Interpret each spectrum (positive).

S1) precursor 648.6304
91.055;389
97.101;708 C7H13+
107.084;620
119.086;637 C9H11+
129.071;584 C10H9+
135.120;628
147.118;797 C11H15+
149.132;531 C11H17+
159.021;620
179.074;389
247.240;726
252.269;1062 C17H34N+
262.256;487
263.258;920
264.270;10000 C18H34N+
265.270;1283
282.281;504 C18H36NO+
284.309;487
291.116;1947
292.128;566
311.293;1947
312.296;646
313.311;558 C20H41O2+
324.299;407
337.109;2539
338.111;787
347.183;858
441.295;425
612.600;389
618.612;770
619.869;416
630.622;2717 C42H80NO2+ (H2O lost)
631.631;1230
632.633;487
646.461;496
648.625;1088 C42H82NO3+ precursor
Assignment: Cer 18:1;O2/24:1, C42H81NO3, [M+H]+; ceramide by its class-specific fragments. Retention 532 s.

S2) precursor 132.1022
86.097;10000 C5H12N+ (CH2O2 lost)
98.011;527
103.954;542
108.046;322
110.017;542
115.963;615
118.969;527
120.026;542
128.965;512
132.101;2854
Assignment: C6H14NO2+; most likely C6H13NO2 as [M+H]+. No structure assigned. Class: Carboxylic acids and derivatives. Retention 555 s.
Structure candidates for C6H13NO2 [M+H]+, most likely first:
  Isoleucine, CCC(C)C(N)C(=O)O, p=0.21
  Leucine, CC(C)CC(N)C(=O)O, p=0.06
  not listed, p=0.73

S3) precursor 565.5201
81.070;708 C6H9+
83.087;844
95.086;1368 C7H11+
97.101;1980 C7H13+
107.087;581
111.081;778 C7H11O+
111.118;1267
121.101;1324 C9H13+
125.136;677
133.102;546 C10H13+
135.120;748
149.133;695 C11H17+
153.129;870
157.122;629 C9H17O2+
163.149;782 C12H19+
167.146;573
171.138;1075 C10H19O2+
181.160;682 C12H21O+
195.175;594 C13H23O+
199.169;756 C12H23O2+
209.192;944
233.226;603 C17H29+
245.228;909
247.244;3406 C18H31+
248.250;546
264.266;1469
265.253;10000 C18H33O+
266.254;1709
282.281;690
283.266;2500
284.264;616
299.306;682
311.298;914
529.495;1018
547.506;704
548.533;599
Assignment: Ion formula C36H69O4+; adduct and structure open. Retention 537 s.

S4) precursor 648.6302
81.070;711 C6H9+
83.085;1071 C6H11+
93.071;632 C7H9+
109.101;697 C8H13+
111.079;453
132.094;762
137.095;359
147.117;1257 C11H15+
235.054;1997
239.094;367
252.270;1020 C17H34N+
262.263;352
264.270;10000 C18H34N+
265.267;2032
266.283;474
282.279;747 C18H36NO+
283.285;374
284.295;539 C18H38NO+
291.120;999
311.296;3232 C20H39O2+
337.103;3857
338.111;596
347.179;884
348.188;438
373.278;381
384.381;618
385.226;402
441.290;1013
618.624;697
630.619;3054 C42H80NO2+ (H2O lost)
631.574;381
631.622;1063
632.633;1768
640.127;388
646.612;410
648.628;891 C42H82NO3+ precursor
Assignment: Head-group and chain ions give ceramide: Cer 18:1;O2/24:1, C42H81NO3, [M+H]+. Retention 536 s.

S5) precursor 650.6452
81.071;587 C6H9+
83.086;1699 C6H11+
95.047;587
95.085;2404 C7H11+
97.101;1120 C7H13+
109.111;580
114.089;572
143.108;572 C8H15O2+
147.118;1221 C11H15+
235.058;963
247.245;822
254.286;1582 C17H36N+
262.261;587
264.271;10000
265.269;2810
266.289;2380
281.268;705
282.281;1566
284.295;5464 C18H38NO+
302.307;1715 C18H40NO2+
311.297;3828
312.299;1002
337.112;1699
338.107;626
347.174;893
366.372;806 C24H48NO+
630.615;2271
631.622;1371
632.636;6343 C42H82NO2+ (H2O lost)
633.643;2749
634.642;1245
647.465;2568
648.456;1754
648.565;1002
648.632;908
650.652;3125 C42H84NO3+ precursor
Assignment: Level 3: Cer 18:1;O2/24:0 | C42H83NO3 | [M+H]+. Double-bond positions are not determined. Retention 551 s.

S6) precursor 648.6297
81.071;593 C6H9+
83.082;586
91.054;454 C7H7+
109.103;490
111.116;1273
118.087;571 C5H12NO2+
123.118;812
135.115;520
147.116;812
149.134;556 C11H17+
235.056;761
247.242;681 C18H31+
252.272;1493
262.256;1113
264.269;10000 C18H34N+
265.266;1127
266.286;717
282.281;1522 C18H36NO+
283.285;505
291.115;1251
311.298;1918
329.164;549
337.103;2664
347.181;1420
348.182;703
366.380;461
384.387;468
441.300;461
618.619;717 C41H80NO2+ (CH2O lost)
628.600;534
630.617;3433 C42H80NO2+ (H2O lost)
631.633;527
632.635;600
645.472;820
645.550;483
648.627;2123 C42H82NO3+ precursor
Assignment: Lipid: Cer 18:1;O2/24:1 (C42H81NO3, [M+H]+). Retention 534 s.

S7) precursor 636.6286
82.066;248
95.082;211
96.084;409
99.045;225
111.116;359
133.102;276
165.094;285
183.099;230
217.193;230
227.192;216
250.251;372
252.271;878
253.268;377
264.270;10000 C18H34N+
265.272;2183
266.285;942 C18H36N+
267.289;294
278.285;1296 C19H36N+
282.254;262
282.281;1218
283.283;391
337.162;230
341.195;253
588.588;253
600.602;1016
601.613;280
615.625;335
618.619;2876 C41H80NO2+ (H2O lost)
619.626;1903
620.632;221
633.369;257
633.414;267
633.485;239
633.560;317
633.643;602
634.641;583
Assignment: Head-group and chain ions give ceramide: Cer 18:1;O2/23:0, C41H81NO3, [M+H]+. Double-bond positions are not determined. Retention 560 s.

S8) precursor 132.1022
86.096;10000 C5H12N+ (CH2O2 lost)
88.003;815
88.987;466
89.003;931
90.054;626
97.011;1324
98.005;597
103.954;276
109.021;655
111.027;714
113.973;408
115.020;335
117.960;393
121.963;495
132.103;2925 C6H14NO2+ precursor
Assignment: C6H14NO2+; most likely C6H13NO2 as [M+H]+. No structure assigned. Class: Carboxylic acids and derivatives. Retention 537 s.
Structure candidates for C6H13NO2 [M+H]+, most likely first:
  Leucine, CC(C)CC(N)C(=O)O, p=0.13
  Isoleucine, CCC(C)C(N)C(=O)O, p=0.06
  Norleucine, CCCCC(N)C(=O)O, p=0.04
  not listed, p=0.77

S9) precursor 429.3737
81.068;645
109.100;942
111.120;510
113.135;577
116.063;721
123.088;471
137.098;654
139.141;452
147.082;490
149.093;625
163.114;1000
165.057;827
165.092;10000 C10H13O2+
166.095;702
167.068;721
172.113;471
175.118;1010
187.108;538
191.109;1674
193.094;645
194.123;510
195.096;433
206.131;490
219.142;529
229.160;471 C16H21O+
303.227;548
317.247;538 C21H33O2+ (C8H16 lost)
327.308;452
331.263;817 C22H35O2+ (C7H14 lost)
368.770;548
373.320;471
401.338;481
412.360;442
413.338;577
427.306;645
429.372;8252 C29H49O2+ precursor
Assignment: Ion formula C29H49O2+; adduct and structure open. Retention 546 s.

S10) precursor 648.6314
82.073;438
83.085;805 C6H11+
97.065;474 C6H9O+
107.087;483 C8H11+
147.120;1887
149.134;501
185.159;492
201.038;421
217.099;411
223.096;421
235.054;635
247.243;1091 C18H31+
252.272;993
264.270;10000 C18H34N+
265.271;2371
266.251;671
282.277;1395
284.295;1038 C18H38NO+
291.115;2183
311.298;2388
337.102;2808
347.181;1484
348.177;573
367.152;429
384.381;411
385.235;573
441.298;447
618.620;528 C41H80NO2+ (CH2O lost)
630.623;2603 C42H80NO2+ (H2O lost)
631.631;1074
632.629;1082
634.610;662
645.526;751
645.576;653
646.435;421
648.626;1136 C42H82NO3+ precursor
Assignment: ceramide; Cer 18:1;O2/24:1; C42H81NO3; [M+H]+. Double-bond positions are not determined. Retention 537 s.

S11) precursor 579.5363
81.031;675
83.086;911 C6H11+
85.101;951 C6H13+
95.086;1459 C7H11+
97.101;2161 C7H13+
99.080;991
107.086;1552 C8H11+
108.086;679
109.101;1617 C8H13+
111.117;1552 C8H15+
117.090;1030
121.100;1499
123.119;718
125.134;657 C9H17+
129.091;679 C7H13O2+
135.116;2354 C10H15+
143.109;758
149.133;1753 C11H17+
150.137;758
163.148;837 C12H19+
177.164;1122 C13H21+
185.154;767 C11H21O2+
199.169;684 C12H23O2+
209.189;670 C14H25O+
233.177;815
247.243;6357 C18H31+
248.246;1569
263.241;666
265.254;10000 C18H33O+
266.259;1696
268.301;1301
283.261;776
297.281;7402 C19H37O2+
298.281;1320
562.592;859
576.427;666
Assignment: Best ion formula, uncertain: C37H71O4+. Retention 548 s.

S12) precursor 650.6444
81.068;825
95.086;651 C7H11+
97.102;891 C7H13+
109.105;907
135.116;792 C10H15+
147.116;1426
252.276;1063
253.269;931
254.286;684 C17H36N+
264.269;9775 C18H34N+
265.270;2522
266.284;2910 C18H36N+
282.278;1641 C18H36NO+
284.292;5615
285.298;1649
291.110;651
302.311;1575
311.294;3132 C20H39O2+
337.104;3684
338.107;643
366.373;684 C24H48NO+
384.383;981 C24H50NO2+
614.614;1311
618.614;783
630.614;2754
631.622;858
632.634;10000 C42H82NO2+ (H2O lost)
633.636;4072
634.629;684
647.456;2498
647.616;767
648.433;816
648.473;898
648.622;643
648.646;981
650.653;5005
Assignment: Level 3: Cer 18:1;O2/24:0 | C42H83NO3 | [M+H]+. Retention 552 s.

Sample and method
Organism or sample type: Homo sapiens
Instrument: maXis
This injection: cesarean delivery: No; material: stool; treatment: antibiotic use: <1 week; clinical group: rotavirus vaccine responder; extract: 90% ethanol
Title: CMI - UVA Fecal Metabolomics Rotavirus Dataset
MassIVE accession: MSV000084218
